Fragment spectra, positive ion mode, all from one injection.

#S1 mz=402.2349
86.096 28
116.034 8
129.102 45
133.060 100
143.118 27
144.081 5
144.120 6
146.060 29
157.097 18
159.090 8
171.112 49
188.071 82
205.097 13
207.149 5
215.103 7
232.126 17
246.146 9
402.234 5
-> C17H32N5O6+; most likely C17H31N5O6 as [M+H]+. No structure assigned. Likely class: Polypeptides. Eluted at 1.0 min.
Peak formulas, by exact mass: 86.096 = C5H12N+; 116.034 = C4H6NO3+; 129.102 = C6H13N2O+; 133.060 = C4H9N2O3+; 143.118 = C7H15N2O+; 144.081 = C10H10N+; 146.060 = C9H8NO+; 157.097 = C7H13N2O2+; 159.090 = C10H11N2+; 171.112 = C8H15N2O2+; 188.071 = C11H10NO2+; 205.097 = C11H13N2O2+ (C6H19N3O4 lost); 207.149 = C12H19N2O+ (C5H13N3O5 lost); 215.103 = C9H15N2O4+ (C8H17N3O2 lost); 232.126 = C9H18N3O4+ (C8H14N2O2 lost); 246.146 = C15H20NO2+ (C2H12N4O4 lost); 402.234 = C17H32N5O6+ (precursor)

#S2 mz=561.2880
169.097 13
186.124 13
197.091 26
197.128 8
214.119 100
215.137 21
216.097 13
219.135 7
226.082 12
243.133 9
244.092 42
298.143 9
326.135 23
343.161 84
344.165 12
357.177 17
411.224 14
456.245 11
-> C23H41N6O10+; most likely C23H40N6O10 as [M+H]+. No structure assigned. Eluted at 1.1 min.
Candidates for C23H40N6O10 [M+H]+, with the chance of each: CCC(C)C(NC(=O)C(CCC(=O)O)NC(=O)C(CC(N)=O)NC(=O)C(N)C(C)C)C(=O)NC(CO)C(=O)O (in silico) 15%; none of these 85%
Peak formulas, by exact mass: 169.097 = C8H13N2O2+; 186.124 = C8H16N3O2+; 197.091 = C9H13N2O3+; 197.128 = C10H17N2O2+; 215.137 = C10H19N2O3+; 216.097 = C8H14N3O4+; 244.092 = C9H14N3O5+; 298.143 = C18H20NO3+; 326.135 = C14H20N3O6+; 456.245 = C20H34N5O7+ (C3H7NO3 lost)

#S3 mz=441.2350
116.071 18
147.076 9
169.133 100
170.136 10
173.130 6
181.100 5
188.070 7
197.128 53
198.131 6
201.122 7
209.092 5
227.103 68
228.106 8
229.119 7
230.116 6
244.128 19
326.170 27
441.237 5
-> C20H33N4O7+; most likely C20H32N4O7 as [M+H]+. No structure assigned. Eluted at 1.1 min.
Candidates for C20H32N4O7 [M+H]+, with the chance of each: CC(C)C(NC(=O)C1CCCN1)C(=O)NC(CCC(=O)O)C(=O)N1CCCC1C(=O)O (in silico) 22%; none of these 78%
Peak formulas, by exact mass: 116.071 = C5H10NO2+; 147.076 = C5H11N2O3+; 169.133 = C9H17N2O+; 181.100 = C14H13+; 188.070 = C11H10NO2+; 197.128 = C10H17N2O2+; 201.122 = C9H17N2O3+; 209.092 = C10H13N2O3+; 227.103 = C10H15N2O4+; 229.119 = C10H17N2O4+; 230.116 = C14H16NO2+; 244.128 = C10H18N3O4+ (C10H15NO3 lost); 326.170 = C15H24N3O5+ (C5H9NO2 lost); 441.237 = C20H33N4O7+ (precursor)

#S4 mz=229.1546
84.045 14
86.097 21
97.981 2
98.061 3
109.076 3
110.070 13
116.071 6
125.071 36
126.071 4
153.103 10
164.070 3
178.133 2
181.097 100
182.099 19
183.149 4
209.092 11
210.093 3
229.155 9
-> Ion formula C11H21N2O3+; adduct and structure open. Likely class: Carboxylic acids and derivatives. May be an in-source fragment. Eluted at 0.7 min.
Peak formulas, by exact mass: 84.045 = C4H6NO+ (C7H15NO2 lost); 86.097 = C5H12N+ (C6H9NO3 lost); 116.071 = C5H10NO2+ (C6H11NO lost); 125.071 = C6H9N2O+ (C5H12O2 lost); 181.097 = C9H13N2O2+ (C2H8O lost); 229.155 = C11H21N2O3+ (precursor)

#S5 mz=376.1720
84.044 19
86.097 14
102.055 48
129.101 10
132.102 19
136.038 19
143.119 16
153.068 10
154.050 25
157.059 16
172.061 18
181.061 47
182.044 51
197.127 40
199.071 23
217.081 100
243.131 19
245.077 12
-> C15H26N3O8+; most likely C15H25N3O8 as [M+H]+. No structure assigned. Eluted at 1.0 min.
Candidates for C15H25N3O8 [M+H]+, with the chance of each: Asp-Glu-Leu, CC(C)CC(NC(=O)C(CCC(=O)O)NC(=O)C(N)CC(=O)O)C(=O)O 10%; Asp-Glu-Ile, CCC(C)C(NC(=O)C(CCC(=O)O)NC(=O)C(N)CC(=O)O)C(=O)O 7%; Glu-Asp-Ile, CCC(C)C(NC(=O)C(CC(=O)O)NC(=O)C(N)CCC(=O)O)C(=O)O 4%; none of these 79%
Peak formulas, by exact mass: 84.044 = C4H6NO+; 86.097 = C5H12N+; 102.055 = C4H8NO2+; 129.101 = C6H13N2O+; 132.102 = C6H14NO2+; 136.038 = C7H6NO2+; 153.068 = C12H9+; 154.050 = C7H8NO3+; 157.059 = C6H9N2O3+; 172.061 = C7H10NO4+; 181.061 = C8H9N2O3+ (C7H17NO5 lost); 182.044 = C8H8NO4+ (C7H18N2O4 lost); 197.127 = C10H17N2O2+ (C5H9NO6 lost); 199.071 = C8H11N2O4+ (C7H15NO4 lost); 217.081 = C8H13N2O5+ (C7H13NO3 lost); 243.131 = C11H19N2O4+ (C4H7NO4 lost); 245.077 = C9H13N2O6+ (C6H13NO2 lost)

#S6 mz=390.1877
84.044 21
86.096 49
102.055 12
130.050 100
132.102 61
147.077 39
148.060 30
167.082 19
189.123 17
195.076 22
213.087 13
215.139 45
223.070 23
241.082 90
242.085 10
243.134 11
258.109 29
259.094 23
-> C16H28N3O8+; most likely C16H27N3O8 as [M+H]+. No structure assigned. Likely class: Polypeptides. Eluted at 0.4 min.
Candidates for C16H27N3O8 [M+H]+, with the chance of each: Glu-Glu-Ile, CCC(C)C(NC(=O)C(CCC(=O)O)NC(=O)C(N)CCC(=O)O)C(=O)O 13%; Glu-Glu-Leu, CC(C)CC(NC(=O)C(CCC(=O)O)NC(=O)C(N)CCC(=O)O)C(=O)O 9%; none of these 78%
Peak formulas, by exact mass: 84.044 = C4H6NO+; 86.096 = C5H12N+; 102.055 = C4H8NO2+; 130.050 = C5H8NO3+; 132.102 = C6H14NO2+; 147.077 = C5H11N2O3+; 148.060 = C5H10NO4+; 189.123 = C8H17N2O3+; 195.076 = C9H11N2O3+ (C7H17NO5 lost); 213.087 = C9H13N2O4+ (C7H15NO4 lost); 215.139 = C10H19N2O3+ (C6H9NO5 lost); 241.082 = C10H13N2O5+ (C6H15NO3 lost); 243.134 = C11H19N2O4+ (C5H9NO4 lost); 259.094 = C15H15O4+ (CH13N3O4 lost)

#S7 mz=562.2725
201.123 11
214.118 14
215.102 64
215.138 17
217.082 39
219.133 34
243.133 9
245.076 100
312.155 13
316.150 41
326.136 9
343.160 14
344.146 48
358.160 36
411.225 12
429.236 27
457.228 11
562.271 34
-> C23H40N5O11+; most likely C23H39N5O11 as [M+H]+. No structure assigned. Eluted at 1.2 min.
Peak formulas, by exact mass: 201.123 = C9H17N2O3+; 214.118 = C9H16N3O3+; 215.102 = C9H15N2O4+; 215.138 = C10H19N2O3+; 217.082 = C8H13N2O5+; 219.133 = C9H19N2O4+; 243.133 = C11H19N2O4+; 245.076 = C9H13N2O6+; 312.155 = C14H22N3O5+; 316.150 = C13H22N3O6+; 326.136 = C14H20N3O6+; 344.146 = C14H22N3O7+; 358.160 = C15H24N3O7+; 457.228 = C20H33N4O8+ (C3H7NO3 lost); 562.271 = C23H40N5O11+ (precursor)

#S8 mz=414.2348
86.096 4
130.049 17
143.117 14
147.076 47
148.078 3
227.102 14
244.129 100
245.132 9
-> C18H32N5O6+; most likely C18H31N5O6 as [M+H]+. No structure assigned. Eluted at 1.1 min.
Candidates for C18H31N5O6 [M+H]+, with the chance of each: CCC(C)C(NC(=O)CN)C(=O)N1CCCC1C(=O)NC(CCC(N)=O)C(=O)O (in silico) 11%; CC(C)CC(NC(=O)CN)C(=O)N1CCCC1C(=O)NC(CCC(N)=O)C(=O)O (in silico) 5%; none of these 84%
Peak formulas, by exact mass: 130.049 = C5H8NO3+; 143.117 = C7H15N2O+; 147.076 = C5H11N2O3+; 227.102 = C10H15N2O4+ (C8H17N3O2 lost); 244.129 = C10H18N3O4+ (C8H14N2O2 lost)

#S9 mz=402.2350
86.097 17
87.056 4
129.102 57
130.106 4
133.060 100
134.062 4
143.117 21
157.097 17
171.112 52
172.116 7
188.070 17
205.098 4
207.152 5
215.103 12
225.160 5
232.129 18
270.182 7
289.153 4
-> C17H32N5O6+; most likely C17H31N5O6 as [M+H]+. No structure assigned. Eluted at 1.0 min.
Peak formulas, by exact mass: 86.097 = C5H12N+; 87.056 = C3H7N2O+; 129.102 = C6H13N2O+; 133.060 = C4H9N2O3+; 143.117 = C7H15N2O+; 157.097 = C7H13N2O2+; 171.112 = C8H15N2O2+; 188.070 = C11H10NO2+; 215.103 = C9H15N2O4+ (C8H17N3O2 lost); 225.160 = C12H21N2O2+ (C5H11N3O4 lost); 232.129 = C9H18N3O4+ (C8H14N2O2 lost); 289.153 = C16H21N2O3+ (CH11N3O3 lost)

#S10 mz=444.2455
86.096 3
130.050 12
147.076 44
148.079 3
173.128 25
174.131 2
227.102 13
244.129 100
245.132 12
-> C19H34N5O7+; most likely C19H33N5O7 as [M+H]+. No structure assigned. Eluted at 0.9 min.
Candidates for C19H33N5O7 [M+H]+, with the chance of each: CCC(C)C(NC(=O)C(N)CO)C(=O)N1CCCC1C(=O)NC(CCC(N)=O)C(=O)O (in silico) 13%; CC(C)CC(NC(=O)C(N)CO)C(=O)N1CCCC1C(=O)NC(CCC(N)=O)C(=O)O (in silico) 6%; none of these 81%
Peak formulas, by exact mass: 130.050 = C5H8NO3+; 147.076 = C5H11N2O3+; 173.128 = C8H17N2O2+; 227.102 = C10H15N2O4+; 244.129 = C10H18N3O4+

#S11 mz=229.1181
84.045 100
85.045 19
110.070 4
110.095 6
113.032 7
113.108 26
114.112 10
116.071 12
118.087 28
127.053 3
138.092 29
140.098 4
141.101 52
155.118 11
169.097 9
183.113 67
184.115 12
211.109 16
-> Ion formula C10H17N2O4+; adduct and structure open. Eluted at 1.0 min.
Candidates for C10H16N2O4 [M+H]+, with the chance of each: 3-(3,6-dioxo-5-propan-2-ylpiperazin-2-yl)propanoic acid, CC(C)C1NC(=O)C(CCC(=O)O)NC1=O 19%; Pyroglutamylvaline, CC(C)C(NC(=O)C1CCC(=O)N1)C(=O)O 13%; none of these 68%
Peak formulas, by exact mass: 84.045 = C4H6NO+ (C6H11NO3 lost); 110.095 = C7H12N+ (C3H5NO4 lost); 113.108 = C6H13N2+ (C4H4O4 lost); 118.087 = C5H12NO2+ (C5H5NO2 lost); 138.092 = C8H12NO+ (C2H5NO3 lost); 141.101 = C7H13N2O+ (C3H4O3 lost); 155.118 = C8H15N2O+ (C2H2O3 lost); 169.097 = C8H13N2O2+ (C2H4O2 lost); 183.113 = C9H15N2O2+ (CH2O2 lost)

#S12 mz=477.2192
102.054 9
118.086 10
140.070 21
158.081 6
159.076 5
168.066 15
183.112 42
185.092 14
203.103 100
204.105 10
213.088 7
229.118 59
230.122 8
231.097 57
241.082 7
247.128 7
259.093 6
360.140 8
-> C19H33N4O10+; most likely C19H32N4O10 as [M+H]+. No structure assigned. Likely class: Polypeptides. Eluted at 0.7 min.
Candidates for C19H32N4O10 [M+H]+, with the chance of each: CC(C)C(NC(=O)C(CCC(=O)O)NC(=O)C(CCC(=O)O)NC(=O)C(N)C(C)O)C(=O)O (in silico) 14%; none of these 86%
Peak formulas, by exact mass: 102.054 = C4H8NO2+; 118.086 = C5H12NO2+; 140.070 = C7H10NO2+; 158.081 = C7H12NO3+; 159.076 = C6H11N2O3+; 168.066 = C8H10NO3+; 183.112 = C9H15N2O2+; 185.092 = C8H13N2O3+; 203.103 = C8H15N2O4+; 229.118 = C10H17N2O4+; 231.097 = C9H15N2O5+; 241.082 = C10H13N2O5+; 247.128 = C10H19N2O5+; 259.093 = C10H15N2O6+; 360.140 = C14H22N3O8+ (C5H11NO2 lost)

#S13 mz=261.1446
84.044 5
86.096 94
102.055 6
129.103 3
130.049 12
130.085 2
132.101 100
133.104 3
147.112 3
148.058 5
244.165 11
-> C11H21N2O5+; most likely C11H20N2O5 as [M+H]+. No structure assigned. Eluted at 0.4 min.
Candidates for C11H20N2O5 [M+H]+, with the chance of each: gamma-Glutamylleucine, CC(C)CC(NC(=O)CCC(N)C(=O)O)C(=O)O 22%; gamma-Glu-Ile, CCC(C)C(NC(=O)CCC(N)C(=O)O)C(=O)O 9%; 2-[[(4S)-4-amino-4-carboxybutanoyl]amino]hexanoic acid, CCCCC(NC(=O)CCC(N)C(=O)O)C(=O)O 5%; Glu-Leu, CC(C)CC(NC(=O)C(N)CCC(=O)O)C(=O)O 4%; none of these 60%
Peak formulas, by exact mass: 84.044 = C4H6NO+ (C7H15NO4 lost); 86.096 = C5H12N+ (C6H9NO5 lost); 102.055 = C4H8NO2+ (C7H13NO3 lost); 130.049 = C5H8NO3+ (C6H13NO2 lost); 132.101 = C6H14NO2+ (C5H7NO3 lost)

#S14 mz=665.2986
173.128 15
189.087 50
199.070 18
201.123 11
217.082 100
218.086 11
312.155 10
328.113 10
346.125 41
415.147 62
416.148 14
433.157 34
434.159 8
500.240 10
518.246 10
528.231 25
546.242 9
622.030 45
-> C26H45N6O14+; most likely C26H44N6O14 as [M+H]+. No structure assigned. Eluted at 1.2 min.
Peak formulas, by exact mass: 173.128 = C8H17N2O2+; 201.123 = C9H17N2O3+; 312.155 = C14H22N3O5+; 328.113 = C13H18N3O7+; 415.147 = C16H23N4O9+; 433.157 = C16H25N4O10+; 500.240 = C19H38N3O12+ (C7H7N3O2 lost)

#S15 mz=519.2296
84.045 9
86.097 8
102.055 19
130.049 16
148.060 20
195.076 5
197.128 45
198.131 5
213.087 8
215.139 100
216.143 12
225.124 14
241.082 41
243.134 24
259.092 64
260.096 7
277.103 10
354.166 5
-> C21H35N4O11+; most likely C21H34N4O11 as [M+H]+. No structure assigned. Eluted at 0.9 min.
Candidates for C21H34N4O11 [M+H]+, with the chance of each: CC(C)CC(NC(=O)C(N)CCC(=O)O)C(=O)NC(CCC(=O)O)C(=O)NC(CCC(=O)O)C(=O)O (in silico) 15%; none of these 85%
Peak formulas, by exact mass: 84.045 = C4H6NO+; 86.097 = C5H12N+; 102.055 = C4H8NO2+; 130.049 = C5H8NO3+; 148.060 = C5H10NO4+; 195.076 = C9H11N2O3+; 197.128 = C10H17N2O2+; 213.087 = C9H13N2O4+; 215.139 = C10H19N2O3+; 225.124 = C11H17N2O3+; 241.082 = C10H13N2O5+; 243.134 = C11H19N2O4+; 259.092 = C10H15N2O6+; 277.103 = C10H17N2O7+; 354.166 = C16H24N3O6+ (C5H11NO5 lost)

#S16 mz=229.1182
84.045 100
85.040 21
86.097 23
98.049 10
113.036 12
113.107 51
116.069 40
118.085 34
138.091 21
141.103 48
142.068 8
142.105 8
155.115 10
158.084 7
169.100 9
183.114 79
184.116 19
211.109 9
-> Ion formula C10H17N2O4+; adduct and structure open. Likely class: Carboxylic acids and derivatives. Eluted at 1.0 min.
Candidates for C10H16N2O4 [M+H]+, with the chance of each: 3-(3,6-dioxo-5-propan-2-ylpiperazin-2-yl)propanoic acid, CC(C)C1NC(=O)C(CCC(=O)O)NC1=O 19%; Pyroglutamylvaline, CC(C)C(NC(=O)C1CCC(=O)N1)C(=O)O 13%; none of these 68%
Peak formulas, by exact mass: 84.045 = C4H6NO+ (C6H11NO3 lost); 85.040 = C3H5N2O+ (C7H12O3 lost); 86.097 = C5H12N+ (C5H5NO4 lost); 113.107 = C6H13N2+ (C4H4O4 lost); 116.069 = C5H10NO2+ (C5H7NO2 lost); 118.085 = C5H12NO2+ (C5H5NO2 lost); 138.091 = C8H12NO+ (C2H5NO3 lost); 141.103 = C7H13N2O+ (C3H4O3 lost)

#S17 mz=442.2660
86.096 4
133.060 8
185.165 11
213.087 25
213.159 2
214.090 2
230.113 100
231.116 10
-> C20H36N5O6+; most likely C20H35N5O6 as [M+H]+. No structure assigned. Eluted at 0.8 min.
Candidates for C20H35N5O6 [M+H]+, with the chance of each: CCC(C)C(N)C(=O)NC(C(=O)N1CCCC1C(=O)NC(CC(N)=O)C(=O)O)C(C)C (in silico) 10%; CC(C)CC(N)C(=O)NC(C(=O)N1CCCC1C(=O)NC(CC(N)=O)C(=O)O)C(C)C (in silico) 7%; none of these 83%
Peak formulas, by exact mass: 133.060 = C4H9N2O3+; 185.165 = C10H21N2O+; 213.087 = C9H13N2O4+; 230.113 = C9H16N3O4+

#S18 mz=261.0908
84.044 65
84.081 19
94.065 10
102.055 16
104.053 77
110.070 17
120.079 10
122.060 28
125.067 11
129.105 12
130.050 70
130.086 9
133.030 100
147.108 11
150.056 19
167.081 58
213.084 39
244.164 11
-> C10H17N2O4S+; most likely C10H16N2O4S as [M+H]+. No structure assigned. Likely class: Carboxylic acids and derivatives. Eluted at 1.1 min.
Candidates for C10H16N2O4S [M+H]+, with the chance of each: PyroGlu-Met, CSCCC(NC(=O)C1CCC(=O)N1)C(=O)O 37%; none of these 63%
Peak formulas, by exact mass: 84.044 = C4H6NO+ (C6H11NO3S lost); 84.081 = C5H10N+ (C5H7NO4S lost); 94.065 = C6H8N+ (C4H9NO4S lost); 102.055 = C4H8NO2+ (C6H9NO2S lost); 104.053 = C4H10NS+ (C6H7NO4 lost); 120.079 = C8H10N+ (C2H7NO4S lost); 122.060 = C7H8NO+ (C3H9NO3S lost); 130.050 = C5H8NO3+ (C5H9NOS lost); 130.086 = C6H12NO2+ (C4H5NO2S lost); 133.030 = C5H9O2S+ (C5H8N2O2 lost); 167.081 = C8H11N2O2+ (C2H6O2S lost); 213.084 = C9H13N2O4+ (CH4S lost)

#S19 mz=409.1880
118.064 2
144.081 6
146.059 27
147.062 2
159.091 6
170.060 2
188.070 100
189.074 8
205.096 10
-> Ion formula C22H25N4O4+; adduct and structure open. Eluted at 1.1 min.
Candidates for C11H12N2O2 [2M+H]+, with the chance of each: Tryptophan, NC(Cc1c[nH]c2ccccc12)C(=O)O 30%; none of these 70%
Peak formulas, by exact mass: 144.081 = C10H10N+; 146.059 = C9H8NO+; 159.091 = C10H11N2+; 188.070 = C11H10NO2+; 205.096 = C11H13N2O2+

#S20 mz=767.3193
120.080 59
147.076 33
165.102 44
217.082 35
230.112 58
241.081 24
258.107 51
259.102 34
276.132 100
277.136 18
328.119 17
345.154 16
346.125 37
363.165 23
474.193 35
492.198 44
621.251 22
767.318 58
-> C32H47N8O14+; most likely C32H46N8O14 as [M+H]+. No structure assigned. Eluted at 0.8 min.
Candidates for C32H46N8O14 [M+H]+, with the chance of each: NC(=O)CCC(NC(=O)C(CCC(=O)O)NC(=O)C(CCC(=O)O)NC(=O)C(CO)NC(=O)C(CCC(N)=O)NC(=O)C(N)Cc1ccccc1)C(=O)O 46%; none of these 54%
Peak formulas, by exact mass: 120.080 = C8H10N+; 147.076 = C5H11N2O3+; 165.102 = C9H13N2O+; 276.132 = C14H18N3O3+; 767.318 = C32H47N8O14+ (precursor)

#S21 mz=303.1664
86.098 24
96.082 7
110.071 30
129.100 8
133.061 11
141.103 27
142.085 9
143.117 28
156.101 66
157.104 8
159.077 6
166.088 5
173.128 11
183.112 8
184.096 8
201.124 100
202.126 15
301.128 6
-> C12H23N4O5+; most likely C12H22N4O5 as [M+H]+. No structure assigned. Likely class: Polypeptides. Eluted at 0.4 min.
Peak formulas, by exact mass: 110.071 = C5H8N3+ (C7H15NO5 lost); 133.061 = C4H9N2O3+ (C8H14N2O2 lost); 142.085 = C7H12NO2+ (C5H11N3O3 lost); 143.117 = C7H15N2O+ (C5H8N2O4 lost); 156.101 = C8H14NO2+ (C4H9N3O3 lost); 173.128 = C8H17N2O2+ (C4H6N2O3 lost); 183.112 = C9H15N2O2+ (C3H8N2O3 lost); 184.096 = C9H14NO3+ (C3H9N3O2 lost); 201.124 = C9H17N2O3+ (C3H6N2O2 lost)

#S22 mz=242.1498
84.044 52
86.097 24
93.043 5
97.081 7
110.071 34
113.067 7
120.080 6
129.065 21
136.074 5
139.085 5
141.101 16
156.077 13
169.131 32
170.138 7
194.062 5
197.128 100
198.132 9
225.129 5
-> C11H20N3O3+; most likely C11H19N3O3 as [M+H]+. No structure assigned. Likely class: Carboxylic acids and derivatives. Eluted at 1.2 min.
Candidates for C11H19N3O3 [M+H]+, with the chance of each: CC(C)CC1NC(=O)C(CCC(N)=O)NC1=O 51%; 3-(5-butan-2-yl-3,6-dioxopiperazin-2-yl)propanamide, CCC(C)C1NC(=O)C(CCC(N)=O)NC1=O (in silico) 4%; none of these 45%
Peak formulas, by exact mass: 84.044 = C4H6NO+ (C7H14N2O2 lost); 86.097 = C5H12N+ (C6H8N2O3 lost); 93.043 = C5H5N2+ (C6H15NO3 lost); 110.071 = C5H8N3+ (C6H12O3 lost); 120.080 = C8H10N+ (C3H10N2O3 lost); 129.065 = C5H9N2O2+ (C6H11NO lost); 136.074 = C8H10NO+ (C3H10N2O2 lost); 139.085 = C7H11N2O+ (C4H9NO2 lost); 141.101 = C7H13N2O+ (C4H7NO2 lost); 169.131 = C9H17N2O+ (C2H3NO2 lost); 197.128 = C10H17N2O2+ (CH3NO lost)

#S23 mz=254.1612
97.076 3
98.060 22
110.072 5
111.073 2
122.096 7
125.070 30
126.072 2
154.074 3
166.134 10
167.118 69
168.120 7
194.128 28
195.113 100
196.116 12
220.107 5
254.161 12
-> Ion formula C11H20N5O2+; adduct and structure open. Eluted at 0.4 min.
Peak formulas, by exact mass: 98.060 = C5H8NO+ (C6H12N4O lost); 110.072 = C5H8N3+ (C6H12N2O2 lost); 122.096 = C8H12N+ (C3H8N4O2 lost); 125.070 = C6H9N2O+ (C5H11N3O lost); 166.134 = C9H16N3+ (C2H4N2O2 lost); 167.118 = C9H15N2O+ (C2H5N3O lost); 194.128 = C10H16N3O+ (CH4N2O lost); 195.113 = C10H15N2O2+ (CH5N3 lost); 254.161 = C11H20N5O2+ (precursor)

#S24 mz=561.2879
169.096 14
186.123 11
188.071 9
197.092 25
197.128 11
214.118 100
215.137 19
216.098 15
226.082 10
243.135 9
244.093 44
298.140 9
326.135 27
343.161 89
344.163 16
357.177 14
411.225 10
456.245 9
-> C23H41N6O10+; most likely C23H40N6O10 as [M+H]+. No structure assigned. Eluted at 1.0 min.
Candidates for C23H40N6O10 [M+H]+, with the chance of each: CCC(C)C(NC(=O)C(CCC(=O)O)NC(=O)C(CC(N)=O)NC(=O)C(N)C(C)C)C(=O)NC(CO)C(=O)O (in silico) 15%; none of these 85%
Peak formulas, by exact mass: 169.096 = C8H13N2O2+; 186.123 = C8H16N3O2+; 188.071 = C11H10NO2+; 197.092 = C9H13N2O3+; 197.128 = C10H17N2O2+; 214.118 = C9H16N3O3+; 215.137 = C10H19N2O3+; 326.135 = C14H20N3O6+; 456.245 = C20H34N5O7+ (C3H7NO3 lost)

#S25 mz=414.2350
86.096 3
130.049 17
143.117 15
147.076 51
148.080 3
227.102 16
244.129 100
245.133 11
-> C18H32N5O6+; most likely C18H31N5O6 as [M+H]+. No structure assigned. Eluted at 1.2 min.
Candidates for C18H31N5O6 [M+H]+, with the chance of each: CCC(C)C(NC(=O)CN)C(=O)N1CCCC1C(=O)NC(CCC(N)=O)C(=O)O (in silico) 11%; CC(C)CC(NC(=O)CN)C(=O)N1CCCC1C(=O)NC(CCC(N)=O)C(=O)O (in silico) 5%; none of these 84%
Peak formulas, by exact mass: 130.049 = C5H8NO3+; 143.117 = C7H15N2O+; 147.076 = C5H11N2O3+; 227.102 = C10H15N2O4+ (C8H17N3O2 lost); 244.129 = C10H18N3O4+ (C8H14N2O2 lost)

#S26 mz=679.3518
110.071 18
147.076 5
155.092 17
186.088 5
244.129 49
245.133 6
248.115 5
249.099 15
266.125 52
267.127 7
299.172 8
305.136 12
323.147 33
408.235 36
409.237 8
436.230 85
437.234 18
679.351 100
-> C29H47N10O9+; most likely C29H46N10O9 as [M+H]+. No structure assigned. Eluted at 1.0 min.
Candidates for C29H46N10O9 [M+H]+, with the chance of each: CC(C)CC(NC(=O)CNC(=O)C(CCC(N)=O)NC(=O)C(N)Cc1cnc[nH]1)C(=O)N1CCCC1C(=O)NC(CCC(N)=O)C(=O)O 46%; CCC(C)C(NC(=O)CNC(=O)C(CCC(N)=O)NC(=O)C(N)Cc1cnc[nH]1)C(=O)N1CCCC1C(=O)NC(CCC(N)=O)C(=O)O (in silico) 5%; none of these 49%
Peak formulas, by exact mass: 110.071 = C5H8N3+; 147.076 = C5H11N2O3+; 155.092 = C6H11N4O+; 266.125 = C11H16N5O3+; 679.351 = C29H47N10O9+ (precursor)

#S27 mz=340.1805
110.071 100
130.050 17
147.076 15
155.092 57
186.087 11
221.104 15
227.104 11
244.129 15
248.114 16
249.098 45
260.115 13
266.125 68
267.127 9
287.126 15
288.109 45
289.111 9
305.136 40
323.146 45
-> Not annotated. Eluted at 1.0 min.

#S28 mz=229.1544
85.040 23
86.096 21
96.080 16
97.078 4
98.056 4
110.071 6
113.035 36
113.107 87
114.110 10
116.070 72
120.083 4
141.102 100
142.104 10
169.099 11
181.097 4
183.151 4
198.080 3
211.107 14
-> Tentative composition C11H21N2O3+. Eluted at 0.8 min.
Peak formulas, by exact mass: 85.040 = C3H5N2O+ (C8H16O2 lost); 86.096 = C5H12N+ (C6H9NO3 lost); 96.080 = C6H10N+ (C5H11NO3 lost); 113.035 = C4H5N2O2+ (C7H16O lost); 113.107 = C6H13N2+ (C5H8O3 lost); 116.070 = C5H10NO2+ (C6H11NO lost); 141.102 = C7H13N2O+ (C4H8O2 lost); 181.097 = C9H13N2O2+ (C2H8O lost)

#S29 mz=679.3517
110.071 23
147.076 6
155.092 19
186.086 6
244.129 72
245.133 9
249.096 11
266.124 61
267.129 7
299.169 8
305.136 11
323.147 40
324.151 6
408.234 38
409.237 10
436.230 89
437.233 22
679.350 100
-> C29H47N10O9+; most likely C29H46N10O9 as [M+H]+. No structure assigned. Eluted at 0.9 min.
Candidates for C29H46N10O9 [M+H]+, with the chance of each: CC(C)CC(NC(=O)CNC(=O)C(CCC(N)=O)NC(=O)C(N)Cc1cnc[nH]1)C(=O)N1CCCC1C(=O)NC(CCC(N)=O)C(=O)O 46%; CCC(C)C(NC(=O)CNC(=O)C(CCC(N)=O)NC(=O)C(N)Cc1cnc[nH]1)C(=O)N1CCCC1C(=O)NC(CCC(N)=O)C(=O)O (in silico) 5%; none of these 49%
Peak formulas, by exact mass: 110.071 = C5H8N3+; 147.076 = C5H11N2O3+; 155.092 = C6H11N4O+; 186.086 = C7H12N3O3+; 679.350 = C29H47N10O9+ (precursor)

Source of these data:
Source: Staphylococcus aureus
MS platform: impact
Study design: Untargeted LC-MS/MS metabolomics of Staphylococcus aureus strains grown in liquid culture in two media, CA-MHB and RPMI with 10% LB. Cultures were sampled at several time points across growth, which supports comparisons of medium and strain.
Method: positive polarity, MS2
Strain: TCH1516
Time: 4.0 h
Medium: CA-MHB
Dataset: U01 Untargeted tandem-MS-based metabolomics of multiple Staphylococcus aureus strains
